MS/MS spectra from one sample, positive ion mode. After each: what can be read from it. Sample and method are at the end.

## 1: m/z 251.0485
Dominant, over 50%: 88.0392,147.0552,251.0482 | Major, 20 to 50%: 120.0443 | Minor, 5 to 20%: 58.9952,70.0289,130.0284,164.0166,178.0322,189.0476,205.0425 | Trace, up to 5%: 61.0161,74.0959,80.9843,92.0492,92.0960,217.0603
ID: Ion C11H11N2O3S+, likely [M+H]+ of C11H10N2O3S; structure open. Observed at 3.5 min.
Ranked candidates for C11H10N2O3S [M+H]+: O=C(O)C1CSC2(N1)C(=O)Nc1ccccc12, p=26% | O=C(O)C1CSC2Nc3ccccc3C(=O)N21 (in silico), p=9% | other, p=65%
Fragment ions: 58.9952: C2H3S+ | 70.0289: C3H4NO+ | 88.0392: C3H6NO2+ | 120.0443: C7H6NO+ | 147.0552: C8H7N2O+ | 164.0166: C8H6NOS+ | 178.0322: C9H8NOS+ | 189.0476: C10H9N2S+ | 205.0425: C10H9N2OS+ | 217.0603: C11H9N2O3+ | 251.0482: C11H11N2O3S+ (precursor)

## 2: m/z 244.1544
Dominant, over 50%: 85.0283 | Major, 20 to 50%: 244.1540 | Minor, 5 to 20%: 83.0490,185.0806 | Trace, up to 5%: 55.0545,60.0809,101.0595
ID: CAR 5:1, C12H22NO4, [M]+ (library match). Class: acylcarnitine. Observed at 3.3 min.
Fragment ions: 55.0545: C4H7+ | 60.0809: C3H10N+ | 83.0490: C5H7O+ | 85.0283: C4H5O2+ | 101.0595: C5H9O2+ | 185.0806: C9H13O4+ | 244.1540: C12H22NO4+ (precursor)

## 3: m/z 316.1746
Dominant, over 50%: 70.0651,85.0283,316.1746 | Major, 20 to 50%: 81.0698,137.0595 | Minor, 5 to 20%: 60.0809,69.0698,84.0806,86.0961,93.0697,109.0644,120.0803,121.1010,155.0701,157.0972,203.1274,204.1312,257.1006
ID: CAR 8:2;O2, C15H25NO6, [M+H]+; acylcarnitine by its class-specific fragments. Observed at 3.4 min.
Fragment ions: 60.0809: C3H10N+ | 69.0698: C5H9+ | 70.0651: C4H8N+ | 81.0698: C6H9+ | 84.0806: C5H10N+ | 85.0283: C4H5O2+ | 86.0961: C5H12N+ | 93.0697: C7H9+ | 109.0644: C7H9O+ | 120.0803: C8H10N+ | 121.1010: C9H13+ | 137.0595: C8H9O2+ | 155.0701: C8H11O3+ | 203.1274: C10H19O4+ | 257.1006: C12H17O6+ | 316.1746: C15H26NO6+ (precursor)

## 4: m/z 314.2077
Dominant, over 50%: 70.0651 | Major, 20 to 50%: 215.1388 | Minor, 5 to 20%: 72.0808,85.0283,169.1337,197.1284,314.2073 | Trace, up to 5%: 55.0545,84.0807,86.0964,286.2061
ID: Ion C15H28N3O4+, likely [M+H]+ of C15H27N3O4; structure open. Class: Carboxylic acids and derivatives. Observed at 3.4 min.
Ranked candidates for C15H27N3O4 [M+H]+: Val-Pro-Val, CC(C)C(N)C(=O)N1CCCC1C(=O)NC(C(=O)O)C(C)C, p=22% | Pro-Val-Val, CC(C)C(NC(=O)C(NC(=O)C1CCCN1)C(C)C)C(=O)O, p=8% | Val-Val-Pro, CC(C)C(N)C(=O)NC(C(=O)N1CCCC1C(=O)O)C(C)C, p=6% | other, p=64%
Fragment ions: 70.0651: C4H8N+ | 72.0808: C4H10N+ | 84.0807: C5H10N+ | 85.0283: C4H5O2+ | 169.1337: C9H17N2O+ | 197.1284: C10H17N2O2+ | 215.1388: C10H19N2O3+ | 314.2073: C15H28N3O4+ (precursor)

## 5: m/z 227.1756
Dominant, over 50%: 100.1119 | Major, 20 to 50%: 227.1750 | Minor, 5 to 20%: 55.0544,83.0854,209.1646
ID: The ion is C12H23N2O2+. Observed at 3.4 min.
Fragment ions: 55.0544: C4H7+ | 83.0854: C6H11+ | 100.1119: C6H14N+ | 209.1646: C12H21N2O+ | 227.1750: C12H23N2O2+ (precursor)

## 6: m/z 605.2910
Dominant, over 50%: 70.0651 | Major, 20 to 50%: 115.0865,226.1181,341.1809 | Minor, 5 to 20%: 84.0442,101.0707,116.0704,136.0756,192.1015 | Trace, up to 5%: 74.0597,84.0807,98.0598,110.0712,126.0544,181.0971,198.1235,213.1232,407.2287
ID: Ion C28H41N6O9+, likely [M+H]+ of C28H40N6O9; structure open. Class: Polypeptides. Observed at 3.3 min.
Ranked candidates for C28H40N6O9 [M+H]+: CC(O)C(N)C(=O)NC(Cc1ccc(O)cc1)C(=O)N1CCCC1C(=O)NC(CCC(N)=O)C(=O)N1CCCC1C(=O)O (in silico), p=8% | CC(O)C(NC(=O)C(N)Cc1ccc(O)cc1)C(=O)N1CCCC1C(=O)NC(CCC(N)=O)C(=O)N1CCCC1C(=O)O (in silico), p=4% | other, p=88%
Fragment ions: 70.0651: C4H8N+ | 84.0442: C4H6NO+ | 84.0807: C5H10N+ | 101.0707: C4H9N2O+ | 115.0865: C5H11N2O+ | 116.0704: C5H10NO2+ | 136.0756: C8H10NO+ | 192.1015: C11H14NO2+ | 198.1235: C9H16N3O2+ | 226.1181: C10H16N3O3+

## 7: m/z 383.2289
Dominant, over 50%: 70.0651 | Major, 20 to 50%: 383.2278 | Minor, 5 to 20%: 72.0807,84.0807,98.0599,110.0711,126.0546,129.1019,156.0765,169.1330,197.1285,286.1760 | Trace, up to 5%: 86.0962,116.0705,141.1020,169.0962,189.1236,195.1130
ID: Ion C18H31N4O5+, likely [M+H]+ of C18H30N4O5; structure open. Observed at 3.4 min.
Ranked candidates for C18H30N4O5 [M+H]+: CC(NC(=O)C(NC(=O)C1CCCN1C(=O)C1CCCN1)C(C)C)C(=O)O (in silico), p=10% | other, p=90%
Fragment ions: 70.0651: C4H8N+ | 72.0807: C4H10N+ | 84.0807: C5H10N+ | 98.0599: C5H8NO+ | 110.0711: C5H8N3+ | 126.0546: C6H8NO2+ | 129.1019: C6H13N2O+ | 156.0765: C6H10N3O2+ | 169.1330: C9H17N2O+ | 189.1236: C8H17N2O3+ | 197.1285: C10H17N2O2+ | 286.1760: C13H24N3O4+ | 383.2278: C18H31N4O5+ (precursor)

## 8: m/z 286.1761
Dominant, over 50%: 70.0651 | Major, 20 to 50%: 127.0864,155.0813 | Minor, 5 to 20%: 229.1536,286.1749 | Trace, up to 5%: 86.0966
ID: Ion C13H24N3O4+, likely [M+H]+ of C13H23N3O4; structure open. Observed at 3.5 min.
Ranked candidates for C13H23N3O4 [M+H]+: Gly-Pro-Ile, CCC(C)C(NC(=O)C1CCCN1C(=O)CN)C(=O)O, p=16% | Gly-Pro-Leu, CC(C)CC(NC(=O)C1CCCN1C(=O)CN)C(=O)O, p=10% | other, p=74%
Fragment ions: 70.0651: C4H8N+ | 127.0864: C6H11N2O+ | 155.0813: C7H11N2O2+ | 229.1536: C11H21N2O3+ | 286.1749: C13H24N3O4+ (precursor)

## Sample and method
Source: Mus musculus
Instrument: Q Exactive
Material: liver
Extract: 70% methanol
Genotype: wild type
Dataset: BAAT knockout mouse metabolome
Accession: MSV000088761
